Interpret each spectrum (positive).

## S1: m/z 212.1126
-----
1. 85.0290|100 (C4H5O2+)
2. 89.0603|18 (C4H9O2+)
3. 91.0396|11 (C3H7O3+)
4. 97.0290|15 (C5H5O2+)
5. 127.0393|43 (C6H7O3+ (loss of CH11NO3))
6. 133.0860|7 (C6H13O3+ (loss of CH5NO3))
7. 145.0497|65 (C6H9O4+ (loss of CH9NO2))
8. 163.0603|63 (C6H11O5+ (loss of CH7NO))
9. 194.1130|8
10. 195.1243|12
-----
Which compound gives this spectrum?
C7H18NO6+; most likely C7H14O6 as [M+NH4]+. No structure assigned. Retention 0.8 min.
Chance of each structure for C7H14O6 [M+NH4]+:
0.50 Methyl beta-galactoside, COC1OC(CO)C(O)C(O)C1O
0.11 1-(5-hydroxy-4-methoxy-1,3-dioxan-2-yl)ethane-1,2-diol, COC1OC(C(O)CO)OCC1O
0.39 none of these

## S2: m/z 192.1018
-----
1. 84.0450|5 (C4H6NO+)
2. 97.0653|7 (C6H9O+ (loss of C5H5NO))
3. 98.0606|5 (C5H8NO+ (loss of C6H6O))
4. 99.0445|4 (C5H7O2+ (loss of C6H7N))
5. 123.9646|4
6. 146.0965|4 (C10H12N+ (loss of CH2O2))
7. 160.0969|9
8. 164.0709|4 (C9H10NO2+ (loss of C2H4))
9. 174.0911|10 (C11H12NO+ (loss of H2O))
10. 192.1013|100 (C11H14NO2+ precursor)
-----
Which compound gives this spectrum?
The ion is C11H14NO2+. Retention 0.9 min.

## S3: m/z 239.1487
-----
1. 89.0603|100 (C4H9O2+)
2. 117.0550|4
3. 123.0807|7
4. 133.0861|44 (C6H13O3+)
5. 151.0967|4
6. 177.1129|4
-----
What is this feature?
The ion is C10H23O6+. May be an in-source fragment. Retention 1.0 min.

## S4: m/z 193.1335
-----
1. 94.0656|3 (C6H8N+ (loss of C5H9NO))
2. 105.0703|2 (C8H9+ (loss of C3H8N2O))
3. 122.0603|22 (C7H8NO+ (loss of C4H9N))
4. 138.0914|17 (C8H12NO+ (loss of C3H5N))
5. 147.0807|5 (C10H11O+ (loss of CH6N2))
6. 148.1122|5 (C10H14N+ (loss of CH3NO))
7. 152.1072|4 (C9H14NO+ (loss of C2H3N))
8. 175.0869|13
9. 176.1067|10 (C11H14NO+ (loss of NH3))
10. 193.1341|100 (C11H17N2O+ precursor)
-----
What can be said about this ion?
The ion is C11H17N2O+. Retention 1.0 min.

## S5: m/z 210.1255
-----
1. 81.0705|4
2. 83.0499|5
3. 85.0290|6
4. 87.0447|9
5. 98.0969|22 (C6H12N+)
6. 99.0445|6
7. 134.0732|34
8. 174.1044|13
9. 192.1151|100
10. 210.1256|97 (C8H21NO3P+ precursor)
-----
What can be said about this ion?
Best formula C8H20NO3P as [M+H]+; not identified further. Retention 1.0 min.

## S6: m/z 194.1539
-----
1. 91.0547|10 (C7H7+)
2. 102.0555|1
3. 105.0702|2 (C8H9+ (loss of C4H11NO))
4. 134.0965|2 (C9H12N+ (loss of C3H8O))
5. 135.0445|4
6. 147.1169|24 (C11H15+ (loss of CH5NO))
7. 159.1158|1
8. 166.0864|2
9. 176.1066|7
10. 194.1540|100 (C12H20NO+ precursor)
-----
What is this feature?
The ion is C12H20NO+. Retention 2.0 min.

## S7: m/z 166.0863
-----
1. 120.0448|6 (C7H6NO+ (loss of C2H6O))
2. 122.0605|6 (C7H8NO+ (loss of C2H4O))
3. 123.0680|7
4. 124.0760|5 (C7H10NO+ (loss of C2H2O))
5. 138.0551|3 (C7H8NO2+ (loss of C2H4))
6. 138.0912|5 (C8H12NO+ (loss of CO))
7. 148.0759|5 (C9H10NO+ (loss of H2O))
8. 148.1119|3
9. 151.0630|14 (C8H9NO2+•)
10. 166.0863|100 (C9H12NO2+ precursor)
-----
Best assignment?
The ion is C9H12NO2+. Retention 2.1 min.

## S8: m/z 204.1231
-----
1. 97.0655|27 (C6H9O+)
2. 109.0652|83 (C7H9O+ (loss of C2H9NO3))
3. 112.0761|27
4. 123.0807|32
5. 126.0916|75
6. 127.0755|34 (C7H11O2+ (loss of C2H7NO2))
7. 129.0548|43 (C6H9O3+ (loss of C3H9NO))
8. 154.0864|66 (C8H12NO2+ (loss of CH6O2))
9. 169.0860|100 (C9H13O3+ (loss of H2O + NH3))
10. 204.1217|32 (C9H18NO4+ precursor)
-----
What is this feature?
The ion is C9H18NO4+. Retention 2.2 min.

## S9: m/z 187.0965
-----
1. 81.0705|46 (C6H9+)
2. 83.0498|32 (C5H7O+)
3. 95.0861|52 (C7H11+ (loss of C2H4O4))
4. 109.0652|95 (C7H9O+ (loss of C2H6O3))
5. 111.0445|49 (C6H7O2+ (loss of C3H8O2))
6. 123.0807|62
7. 127.0756|19 (C7H11O2+ (loss of C2H4O2))
8. 129.0548|100 (C6H9O3+ (loss of C3H6O))
9. 151.0756|31 (C9H11O2+ (loss of 2 H2O))
10. 169.0861|36 (C9H13O3+ (loss of H2O))
-----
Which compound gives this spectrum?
The ion is C9H15O4+. Retention 2.2 min.

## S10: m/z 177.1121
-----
1. 89.0603|100 (C4H9O2+ (loss of C4H8O2))
2. 120.0813|9
3. 128.9508|16
4. 131.0859|8
5. 133.0864|12 (C6H13O3+ (loss of C2H4O))
6. 135.9456|12
7. 146.9617|8
8. 149.0234|65
9. 149.0712|8
10. 177.1137|37 (C8H17O4+ precursor)
-----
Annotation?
The ion is C8H17O4+. Retention 2.4 min.

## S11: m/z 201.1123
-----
1. 95.0861|42 (C7H11+)
2. 97.0654|8 (C6H9O+)
3. 103.0394|7 (C4H7O3+ (loss of C6H10O))
4. 109.1016|5 (C8H13+ (loss of C2H4O4))
5. 119.0859|14 (C9H11+ (loss of CH6O4))
6. 123.0808|100
7. 137.0962|11
8. 147.0806|6 (C10H11O+ (loss of 3 H2O))
9. 165.0912|9 (C10H13O2+ (loss of 2 H2O))
10. 183.1017|11 (C10H15O3+ (loss of H2O))
-----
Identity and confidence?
The ion is C10H17O4+. Retention 2.6 min.

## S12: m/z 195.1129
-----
1. 89.0603|13
2. 107.0861|4 (C8H11+ (loss of C2H4N2O2))
3. 135.0815|4 (C9H11O+ (loss of CH4N2O))
4. 150.0913|8 (C9H12NO+ (loss of CH3NO))
5. 153.0659|8 (C7H9N2O2+ (loss of C3H6))
6. 162.0789|5
7. 163.0867|27 (C9H11N2O+ (loss of CH4O))
8. 177.1024|87 (C10H13N2O+ (loss of H2O))
9. 178.0866|9 (C10H12NO2+ (loss of NH3))
10. 195.1127|100 (C10H15N2O2+ precursor)
-----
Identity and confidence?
The ion is C10H15N2O2+. Retention 2.7 min.

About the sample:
Source given for the study: environmental samples
Instrument: Q Exactive
Study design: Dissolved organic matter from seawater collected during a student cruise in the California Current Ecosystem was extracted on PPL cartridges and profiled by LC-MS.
Extract: solid-phase extraction, PPL cartridge
Setting: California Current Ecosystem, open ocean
Material: seawater dissolved organic matter
Data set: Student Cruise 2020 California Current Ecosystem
